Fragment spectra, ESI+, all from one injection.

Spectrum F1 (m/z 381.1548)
381.1531, 100 <C19H25O8+ precursor>; 317.1388, 94 <C18H21O5+>; 363.1415, 90; 271.1334, 77 <C17H19O3+>; 299.1283, 59 <C18H19O4+>; 345.1334, 56 <C19H21O6+>; 345.1710, 48; 289.1441, 47 <C17H21O4+>; 257.1176, 44 <C16H17O3+>; 229.1230, 42 <C15H17O2+>; 299.1644, 42; 335.1495, 42 <C18H23O6+>; 243.1384, 39 <C16H19O2+>; 215.1067, 36 <C14H15O2+>
-> Likely formula C19H24O8 ([M+H]+, ion C19H25O8+). Confidence 0.97. RT 371 s.

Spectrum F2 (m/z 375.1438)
375.1422, 100 <C20H23O7+ precursor>; 357.1325, 19 <C20H21O6+>; 329.1388, 15 <C19H21O5+>; 357.1722, 15; 283.1333, 12 <C18H19O3+>; 311.1283, 12 <C19H19O4+>; 311.1646, 10; 329.1762, 9; 339.1233, 8 <C20H19O5+>; 339.1591, 8; 241.1228, 7 <C16H17O2+>; 255.1387, 7 <C17H19O2+>; 109.0650, 7 <C7H9O+>; 225.1275, 7 <C16H17O+>
-> Ion formula C20H23O7+; adduct and structure open. Possibly formed in the source. Confidence 0.96. RT 372 s.

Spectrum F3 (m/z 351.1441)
351.1426, 100 <C18H23O7+ precursor>; 333.1339, 50 <C18H21O6+>; 287.1283, 39 <C17H19O4+>; 305.1387, 35 <C17H21O5+>; 315.1229, 28 <C18H19O5+>; 259.1334, 26 <C16H19O3+>; 241.1227, 26 <C16H17O2+>; 287.1639, 24; 199.1120, 24 <C14H15O+>; 333.1705, 21; 269.1182, 20 <C17H17O3+>; 315.1593, 20; 227.1073, 20 <C15H15O2+>; 217.1223, 18 <C14H17O2+>
-> Likely formula C18H22O7 ([M+H]+, ion C18H23O7+). Confidence 0.89. RT 372 s.

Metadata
Source given for the study: environmental samples
Acquired on: Q Exactive
Study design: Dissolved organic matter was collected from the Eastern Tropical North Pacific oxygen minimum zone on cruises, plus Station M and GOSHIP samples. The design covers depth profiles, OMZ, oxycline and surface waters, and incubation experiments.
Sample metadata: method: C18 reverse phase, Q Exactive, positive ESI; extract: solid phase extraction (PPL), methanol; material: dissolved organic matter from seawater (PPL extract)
Data set: Lab ETNP 2017 and 2018
